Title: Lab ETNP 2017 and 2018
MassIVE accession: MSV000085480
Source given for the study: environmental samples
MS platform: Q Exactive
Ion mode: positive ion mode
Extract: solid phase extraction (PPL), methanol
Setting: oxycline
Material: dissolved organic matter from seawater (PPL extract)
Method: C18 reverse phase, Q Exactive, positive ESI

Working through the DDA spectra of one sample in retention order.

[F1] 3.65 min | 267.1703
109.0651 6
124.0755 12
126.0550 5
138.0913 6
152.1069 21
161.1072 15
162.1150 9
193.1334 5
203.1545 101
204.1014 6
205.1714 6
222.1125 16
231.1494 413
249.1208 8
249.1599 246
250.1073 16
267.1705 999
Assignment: C14H23N2O3+; most likely C14H22N2O3 as [M+H]+. No structure assigned. Estimated probability 0.87.
Peak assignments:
- 267.1705 = C14H23N2O3+ (precursor)
- 249.1599 = C14H21N2O2+
- 231.1494 = C14H19N2O+
- 203.1545 = C13H19N2+
- 152.1069 = C9H14NO+

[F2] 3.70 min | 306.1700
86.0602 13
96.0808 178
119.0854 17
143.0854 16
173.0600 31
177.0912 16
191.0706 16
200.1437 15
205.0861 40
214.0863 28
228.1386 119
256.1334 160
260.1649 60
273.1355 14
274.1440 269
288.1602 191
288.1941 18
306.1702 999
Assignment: C17H24NO4+; most likely C17H23NO4 as [M+H]+. No structure assigned. Estimated probability 0.88.
Peak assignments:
- 306.1702 = C17H24NO4+ (precursor)
- 288.1602 = C17H22NO3+
- 274.1440 = C16H20NO3+
- 260.1649 = C16H22NO2+
- 256.1334 = C16H18NO2+
- 228.1386 = C15H18NO+
- 205.0861 = C12H13O3+
- 200.1437 = C14H18N+
- 191.0706 = C11H11O3+
- 177.0912 = C11H13O2+
- 173.0600 = C11H9O2+
- 143.0854 = C11H11+
- 119.0854 = C9H11+
- 96.0808 = C6H10N+
- 86.0602 = C4H8NO+

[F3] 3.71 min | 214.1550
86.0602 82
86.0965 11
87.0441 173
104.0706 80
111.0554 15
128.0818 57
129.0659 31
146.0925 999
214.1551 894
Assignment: C10H20N3O2+; most likely C10H19N3O2 as [M+H]+. No structure assigned. Estimated probability 0.99.
Candidates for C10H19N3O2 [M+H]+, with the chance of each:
- CC(C)=CCNC(N)=NCCCC(=O)O (0.21)
- N-(3-carboxypropyl)-N-(3-methyl-2-butenyl) guanidine, CC(C)=CCN(CCCC(=O)O)C(=N)N (0.10)
- CC(C)=CCOC(=O)CCCN=C(N)N (in silico) (0.06)
- other (0.63)
Peak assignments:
- 214.1551 = C10H20N3O2+ (precursor)
- 146.0925 = C5H12N3O2+
- 128.0818 = C5H10N3O+
- 104.0706 = C4H10NO2+
- 87.0441 = C4H7O2+
- 86.0602 = C4H8NO+

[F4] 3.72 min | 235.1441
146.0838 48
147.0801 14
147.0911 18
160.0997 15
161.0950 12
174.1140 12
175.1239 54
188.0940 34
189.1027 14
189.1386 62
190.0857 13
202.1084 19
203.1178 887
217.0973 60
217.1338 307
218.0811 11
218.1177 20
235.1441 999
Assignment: C13H19N2O2+; most likely C13H18N2O2 as [M+H]+. No structure assigned. Estimated probability 0.72.
Peak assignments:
- 235.1441 = C13H19N2O2+ (precursor)
- 217.1338 = C13H17N2O+
- 203.1178 = C12H15N2O+
- 189.1386 = C12H17N2+
- 175.1239 = C11H15N2+

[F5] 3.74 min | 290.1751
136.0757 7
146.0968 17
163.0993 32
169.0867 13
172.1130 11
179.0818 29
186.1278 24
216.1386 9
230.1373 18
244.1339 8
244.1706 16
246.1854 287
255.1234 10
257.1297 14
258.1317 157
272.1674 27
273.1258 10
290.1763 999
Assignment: The ion is C17H24NO3+. Estimated probability 0.98.
Peak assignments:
- 290.1763 = C17H24NO3+ (precursor)
- 246.1854 = C16H24NO+
- 244.1706 = C16H22NO+
- 186.1278 = C13H16N+
- 169.0867 = C9H13O3+
- 163.0993 = C10H13NO+•
- 146.0968 = C10H12N+

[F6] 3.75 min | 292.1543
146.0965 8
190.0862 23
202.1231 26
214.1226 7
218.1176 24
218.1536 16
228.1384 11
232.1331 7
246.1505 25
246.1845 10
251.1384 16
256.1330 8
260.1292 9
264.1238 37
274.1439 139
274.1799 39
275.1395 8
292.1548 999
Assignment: The ion is C16H22NO4+. Estimated probability 0.98.
Peak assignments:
- 292.1548 = C16H22NO4+ (precursor)
- 274.1439 = C16H20NO3+
- 264.1238 = C14H18NO4+
- 260.1292 = C15H18NO3+
- 256.1330 = C16H18NO2+
- 232.1331 = C14H18NO2+
- 228.1384 = C15H18NO+
- 218.1536 = C14H20NO+
- 218.1176 = C13H16NO2+
- 214.1226 = C14H16NO+
- 202.1231 = C13H16NO+
- 190.0862 = C11H12NO2+
- 146.0965 = C10H12N+

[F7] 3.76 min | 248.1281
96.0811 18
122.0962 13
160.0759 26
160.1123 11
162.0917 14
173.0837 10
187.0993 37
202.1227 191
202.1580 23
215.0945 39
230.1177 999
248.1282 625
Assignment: C14H18NO3+; most likely C14H17NO3 as [M+H]+. No structure assigned. Estimated probability 0.86.
Peak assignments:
- 248.1282 = C14H18NO3+ (precursor)
- 230.1177 = C14H16NO2+
- 202.1227 = C13H16NO+

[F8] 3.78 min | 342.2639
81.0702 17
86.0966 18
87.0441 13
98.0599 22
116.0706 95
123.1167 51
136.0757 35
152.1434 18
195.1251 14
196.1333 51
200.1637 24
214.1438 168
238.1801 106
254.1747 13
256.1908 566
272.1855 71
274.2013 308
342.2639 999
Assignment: Best ion formula, uncertain: C19H36NO4+. Estimated probability 0.82.
Peak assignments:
- 342.2639 = C19H36NO4+ (precursor)
- 274.2013 = C14H28NO4+
- 272.1855 = C14H26NO4+
- 256.1908 = C14H26NO3+
- 238.1801 = C14H24NO2+
- 214.1438 = C11H20NO3+
- 200.1637 = C11H22NO2+
- 196.1333 = C11H18NO2+
- 136.0757 = C8H10NO+
- 123.1167 = C9H15+
- 116.0706 = C5H10NO2+

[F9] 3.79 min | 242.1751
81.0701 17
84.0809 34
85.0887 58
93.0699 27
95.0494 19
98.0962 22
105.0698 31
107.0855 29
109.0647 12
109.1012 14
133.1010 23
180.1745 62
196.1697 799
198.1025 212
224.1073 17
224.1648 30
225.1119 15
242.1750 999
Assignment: C13H24NO3+; most likely C13H23NO3 as [M+H]+. No structure assigned. Estimated probability 0.84.
Peak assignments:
- 242.1750 = C13H24NO3+ (precursor)
- 196.1697 = C12H22NO+
- 180.1745 = C12H22N+
- 84.0809 = C5H10N+

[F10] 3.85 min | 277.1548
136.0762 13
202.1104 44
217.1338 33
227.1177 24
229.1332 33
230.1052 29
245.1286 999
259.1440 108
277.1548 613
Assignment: Best ion formula, uncertain: C15H21N2O3+. Estimated probability 0.74.
Candidates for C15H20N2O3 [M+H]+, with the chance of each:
- COC12ONC(c3ccccc3O)C1N1CCC2CC1 (0.18)
- other (0.82)
Peak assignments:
- 277.1548 = C15H21N2O3+ (precursor)
- 259.1440 = C15H19N2O2+
- 245.1286 = C14H17N2O2+

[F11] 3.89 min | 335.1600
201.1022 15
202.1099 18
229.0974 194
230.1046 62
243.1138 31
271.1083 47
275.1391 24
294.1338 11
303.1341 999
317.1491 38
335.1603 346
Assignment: The ion is C17H23N2O5+. Estimated probability 0.90.
Peak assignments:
- 335.1603 = C17H23N2O5+ (precursor)
- 303.1341 = C16H19N2O4+
- 271.1083 = C15H15N2O3+
- 229.0974 = C13H13N2O2+

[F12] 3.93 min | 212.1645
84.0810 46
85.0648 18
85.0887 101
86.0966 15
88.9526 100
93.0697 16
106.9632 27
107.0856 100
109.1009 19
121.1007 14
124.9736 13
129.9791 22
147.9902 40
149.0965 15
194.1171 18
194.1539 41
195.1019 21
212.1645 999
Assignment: The ion is C12H22NO2+. Estimated probability 1.00.
Peak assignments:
- 212.1645 = C12H22NO2+ (precursor)
- 194.1539 = C12H20NO+
- 149.0965 = C10H13O+
- 121.1007 = C9H13+
- 109.1009 = C8H13+
- 107.0856 = C8H11+
- 93.0697 = C7H9+
- 86.0966 = C5H12N+
- 85.0648 = C5H9O+
- 84.0810 = C5H10N+

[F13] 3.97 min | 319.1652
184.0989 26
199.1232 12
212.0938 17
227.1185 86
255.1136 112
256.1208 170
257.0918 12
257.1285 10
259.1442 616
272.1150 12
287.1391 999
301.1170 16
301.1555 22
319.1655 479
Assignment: C17H23N2O4+; most likely C17H22N2O4 as [M+H]+. No structure assigned. Estimated probability 0.76.
Peak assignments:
- 319.1655 = C17H23N2O4+ (precursor)
- 287.1391 = C16H19N2O3+
- 259.1442 = C15H19N2O2+
- 256.1208 = C15H16N2O2+•
- 255.1136 = C15H15N2O2+
- 227.1185 = C14H15N2O+

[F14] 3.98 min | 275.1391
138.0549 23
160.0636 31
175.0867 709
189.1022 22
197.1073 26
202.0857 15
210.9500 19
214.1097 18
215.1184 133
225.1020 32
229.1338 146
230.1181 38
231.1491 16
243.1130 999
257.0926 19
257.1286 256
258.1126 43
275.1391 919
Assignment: The ion is C15H19N2O3+. Estimated probability 0.99.
Peak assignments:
- 275.1391 = C15H19N2O3+ (precursor)
- 258.1126 = C15H16NO3+
- 257.1286 = C15H17N2O2+
- 243.1130 = C14H15N2O2+
- 229.1338 = C14H17N2O+
- 215.1184 = C13H15N2O+
- 175.0867 = C10H11N2O+

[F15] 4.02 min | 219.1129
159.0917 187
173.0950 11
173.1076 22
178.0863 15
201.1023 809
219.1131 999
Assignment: C12H15N2O2+; most likely C12H14N2O2 as [M+H]+. No structure assigned. Estimated probability 0.94.
Candidates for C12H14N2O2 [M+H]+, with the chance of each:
- 3-(5,6-dimethyl-1H-benzimidazol-2-yl)propanoic acid, Cc1cc2nc(CCC(=O)O)[nH]c2cc1C (0.09)
- 3-(4,5-dimethyl-1H-benzimidazol-2-yl)propanoic acid, Cc1ccc2[nH]c(CCC(=O)O)nc2c1C (0.08)
- 3-(4,6-dimethyl-1H-benzimidazol-2-yl)propanoic acid, Cc1cc(C)c2nc(CCC(=O)O)[nH]c2c1 (0.04)
- other (0.79)
Peak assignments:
- 219.1131 = C12H15N2O2+ (precursor)
- 201.1023 = C12H13N2O+
- 159.0917 = C10H11N2+

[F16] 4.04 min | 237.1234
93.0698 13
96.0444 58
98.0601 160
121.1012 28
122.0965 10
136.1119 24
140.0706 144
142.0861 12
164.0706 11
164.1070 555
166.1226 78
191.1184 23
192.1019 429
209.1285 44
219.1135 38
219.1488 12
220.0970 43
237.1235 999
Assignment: The ion is C12H17N2O3+. Estimated probability 1.00.
Peak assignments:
- 237.1235 = C12H17N2O3+ (precursor)
- 220.0970 = C12H14NO3+
- 219.1135 = C12H15N2O2+
- 209.1285 = C11H17N2O2+
- 192.1019 = C11H14NO2+
- 191.1184 = C11H15N2O+
- 166.1226 = C10H16NO+
- 164.1070 = C10H14NO+
- 140.0706 = C7H10NO2+
- 136.1119 = C9H14N+
- 121.1012 = C9H13+
- 98.0601 = C5H8NO+
- 96.0444 = C5H6NO+

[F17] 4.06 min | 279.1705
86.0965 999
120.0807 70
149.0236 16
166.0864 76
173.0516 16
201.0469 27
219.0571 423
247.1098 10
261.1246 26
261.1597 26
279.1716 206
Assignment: C15H23N2O3+; most likely C15H22N2O3 as [M+H]+. No structure assigned. Estimated probability 0.99.
Candidates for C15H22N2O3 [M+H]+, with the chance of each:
- H-Ile-Phe, CCC(C)C(N)C(=O)NC(Cc1ccccc1)C(=O)O (0.21)
- H-Leu-Phe-OH, CC(C)CC(N)C(=O)NC(Cc1ccccc1)C(=O)O (0.05)
- other (0.74)
Peak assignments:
- 279.1716 = C15H23N2O3+ (precursor)
- 166.0864 = C9H12NO2+
- 120.0807 = C8H10N+
- 86.0965 = C5H12N+

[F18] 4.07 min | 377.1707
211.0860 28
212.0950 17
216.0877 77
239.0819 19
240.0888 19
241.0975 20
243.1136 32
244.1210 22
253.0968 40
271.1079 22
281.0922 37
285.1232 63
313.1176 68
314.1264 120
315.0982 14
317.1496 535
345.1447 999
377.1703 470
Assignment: C19H25N2O6+; most likely C19H24N2O6 as [M+H]+. No structure assigned. Estimated probability 0.97.
Peak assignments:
- 377.1703 = C19H25N2O6+ (precursor)
- 345.1447 = C18H21N2O5+
- 317.1496 = C17H21N2O4+
- 314.1264 = C17H18N2O4+•
- 313.1176 = C17H17N2O4+
- 285.1232 = C16H17N2O3+
- 216.0877 = C9H14NO5+

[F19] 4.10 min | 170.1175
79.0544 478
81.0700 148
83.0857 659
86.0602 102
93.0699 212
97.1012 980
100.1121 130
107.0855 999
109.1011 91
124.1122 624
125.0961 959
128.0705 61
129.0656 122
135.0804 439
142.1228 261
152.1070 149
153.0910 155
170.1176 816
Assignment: The ion is C9H16NO2+. Estimated probability 1.00.
Candidates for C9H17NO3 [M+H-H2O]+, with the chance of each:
- 9-amino-9-oxononanoic acid, NC(=O)CCCCCCCC(=O)O (0.10)
- other (0.90)
Peak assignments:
- 170.1176 = C9H16NO2+ (precursor)
- 153.0910 = C9H13O2+
- 152.1070 = C9H14NO+
- 142.1228 = C8H16NO+
- 135.0804 = C9H11O+
- 128.0705 = C6H10NO2+
- 125.0961 = C8H13O+
- 124.1122 = C8H14N+
- 109.1011 = C8H13+
- 107.0855 = C8H11+
- 100.1121 = C6H14N+
- 97.1012 = C7H13+
- 93.0699 = C7H9+
- 86.0602 = C4H8NO+
- 83.0857 = C6H11+
- 81.0700 = C6H9+
- 79.0544 = C6H7+

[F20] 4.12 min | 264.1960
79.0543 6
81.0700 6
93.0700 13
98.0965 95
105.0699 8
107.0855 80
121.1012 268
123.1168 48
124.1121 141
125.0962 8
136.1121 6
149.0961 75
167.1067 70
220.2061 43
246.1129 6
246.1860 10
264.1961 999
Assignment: The ion is C16H26NO2+. Estimated probability 1.00.
Peak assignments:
- 264.1961 = C16H26NO2+ (precursor)
- 220.2061 = C15H26N+
- 167.1067 = C10H15O2+
- 149.0961 = C10H13O+
- 124.1121 = C8H14N+
- 123.1168 = C9H15+
- 121.1012 = C9H13+
- 107.0855 = C8H11+
- 98.0965 = C6H12N+
- 93.0700 = C7H9+

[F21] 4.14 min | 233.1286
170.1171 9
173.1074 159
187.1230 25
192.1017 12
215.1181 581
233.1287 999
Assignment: The ion is C13H17N2O2+. Estimated probability 1.00.
Peak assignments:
- 233.1287 = C13H17N2O2+ (precursor)
- 215.1181 = C13H15N2O+
- 187.1230 = C12H15N2+
- 173.1074 = C11H13N2+

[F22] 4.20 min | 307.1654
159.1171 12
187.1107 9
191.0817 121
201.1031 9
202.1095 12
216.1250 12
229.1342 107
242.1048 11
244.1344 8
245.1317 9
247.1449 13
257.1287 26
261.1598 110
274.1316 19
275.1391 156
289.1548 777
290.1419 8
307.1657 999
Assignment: C16H23N2O4+; most likely C16H22N2O4 as [M+H]+. No structure assigned. Estimated probability 0.91.
Peak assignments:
- 307.1657 = C16H23N2O4+ (precursor)
- 289.1548 = C16H21N2O3+
- 275.1391 = C15H19N2O3+
- 261.1598 = C15H21N2O2+
- 229.1342 = C14H17N2O+
- 191.0817 = C10H11N2O2+

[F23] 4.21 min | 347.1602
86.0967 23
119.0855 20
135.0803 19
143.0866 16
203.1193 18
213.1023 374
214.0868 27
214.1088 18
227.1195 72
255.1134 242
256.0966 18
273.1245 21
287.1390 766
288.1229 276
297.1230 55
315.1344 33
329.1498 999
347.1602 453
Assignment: The ion is C18H23N2O5+. Estimated probability 0.92.
Candidates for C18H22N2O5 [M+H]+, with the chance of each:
- COC(=O)CCc1c[nH]c(C=C2NC(=O)C(CCC(=O)O)=C2C)c1C (in silico) (0.11)
- other (0.89)
Peak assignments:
- 347.1602 = C18H23N2O5+ (precursor)
- 329.1498 = C18H21N2O4+
- 297.1230 = C17H17N2O3+
- 288.1229 = C16H18NO4+
- 287.1390 = C16H19N2O3+
- 255.1134 = C15H15N2O2+
- 213.1023 = C13H13N2O+

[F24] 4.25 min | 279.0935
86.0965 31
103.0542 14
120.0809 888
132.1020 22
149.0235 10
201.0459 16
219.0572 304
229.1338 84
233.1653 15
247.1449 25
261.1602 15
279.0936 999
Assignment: Unknown.

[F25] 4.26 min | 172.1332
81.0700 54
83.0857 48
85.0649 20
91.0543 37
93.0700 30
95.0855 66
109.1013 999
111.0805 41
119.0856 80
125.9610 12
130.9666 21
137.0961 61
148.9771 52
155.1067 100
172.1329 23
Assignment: C9H18NO2+; most likely C9H14O2 as [M+NH4]+. No structure assigned. Estimated probability 0.83.
Peak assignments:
- 172.1329 = C9H18NO2+ (precursor)
- 155.1067 = C9H15O2+
- 137.0961 = C9H13O+
- 119.0856 = C9H11+
- 111.0805 = C7H11O+
- 109.1013 = C8H13+
- 95.0855 = C7H11+
- 83.0857 = C6H11+
- 81.0700 = C6H9+

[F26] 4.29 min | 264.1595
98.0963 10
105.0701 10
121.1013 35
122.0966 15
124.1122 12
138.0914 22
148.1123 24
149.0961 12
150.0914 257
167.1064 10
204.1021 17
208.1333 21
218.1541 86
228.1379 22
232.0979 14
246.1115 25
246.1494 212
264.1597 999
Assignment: C15H22NO3+; most likely C15H21NO3 as [M+H]+. No structure assigned. Estimated probability 0.86.
Candidates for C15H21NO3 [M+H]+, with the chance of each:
- Huperzine R, CC1CC(=O)N2CCCC3=C(C1)C(=O)OC3CCC2 (0.30)
- other (0.70)
Peak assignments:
- 264.1597 = C15H22NO3+ (precursor)
- 246.1494 = C15H20NO2+
- 228.1379 = C15H18NO+
- 218.1541 = C14H20NO+
- 208.1333 = C12H18NO2+
- 204.1021 = C12H14NO2+
- 150.0914 = C9H12NO+
- 149.0961 = C10H13O+
- 148.1123 = C10H14N+
- 138.0914 = C8H12NO+
- 124.1122 = C8H14N+
- 122.0966 = C8H12N+
- 121.1013 = C9H13+
- 105.0701 = C8H9+

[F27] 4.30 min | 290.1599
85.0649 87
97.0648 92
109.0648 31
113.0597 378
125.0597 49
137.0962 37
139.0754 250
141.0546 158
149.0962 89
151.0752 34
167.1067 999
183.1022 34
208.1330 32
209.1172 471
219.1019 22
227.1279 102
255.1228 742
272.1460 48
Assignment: C13H24NO6+; most likely C13H20O6 as [M+NH4]+. No structure assigned. Estimated probability 0.99.
Peak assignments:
- 255.1228 = C13H19O5+
- 227.1279 = C12H19O4+
- 209.1172 = C12H17O3+
- 167.1067 = C10H15O2+
- 149.0962 = C10H13O+
- 141.0546 = C7H9O3+
- 139.0754 = C8H11O2+
- 125.0597 = C7H9O2+
- 113.0597 = C6H9O2+
- 97.0648 = C6H9O+
- 85.0649 = C5H9O+

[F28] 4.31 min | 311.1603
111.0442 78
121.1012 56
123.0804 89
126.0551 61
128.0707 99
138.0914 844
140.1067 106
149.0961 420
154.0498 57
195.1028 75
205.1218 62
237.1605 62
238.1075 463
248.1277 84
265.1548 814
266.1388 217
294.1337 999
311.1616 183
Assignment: The ion is C15H23N2O5+. Estimated probability 0.99.
Peak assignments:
- 311.1616 = C15H23N2O5+ (precursor)
- 294.1337 = C15H20NO5+
- 266.1388 = C14H20NO4+
- 265.1548 = C14H21N2O3+
- 248.1277 = C14H18NO3+
- 238.1075 = C12H16NO4+
- 237.1605 = C13H21N2O2+
- 205.1218 = C13H17O2+
- 154.0498 = C7H8NO3+
- 149.0961 = C10H13O+
- 140.1067 = C8H14NO+
- 138.0914 = C8H12NO+
- 128.0707 = C6H10NO2+
- 126.0551 = C6H8NO2+
- 123.0804 = C8H11O+
- 121.1012 = C9H13+
- 111.0442 = C6H7O2+

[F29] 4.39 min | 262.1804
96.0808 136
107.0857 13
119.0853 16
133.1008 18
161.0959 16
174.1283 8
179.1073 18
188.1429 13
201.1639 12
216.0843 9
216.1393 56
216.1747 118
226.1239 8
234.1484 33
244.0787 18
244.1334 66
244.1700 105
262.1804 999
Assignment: The ion is C16H24NO2+. Estimated probability 1.00.
Peak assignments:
- 262.1804 = C16H24NO2+ (precursor)
- 244.1700 = C16H22NO+
- 234.1484 = C14H20NO2+
- 216.1747 = C15H22N+
- 216.1393 = C14H18NO+
- 201.1639 = C15H21+
- 188.1429 = C13H18N+
- 179.1073 = C11H15O2+
- 174.1283 = C12H16N+
- 161.0959 = C11H13O+
- 133.1008 = C10H13+
- 119.0853 = C9H11+
- 107.0857 = C8H11+
- 96.0808 = C6H10N+
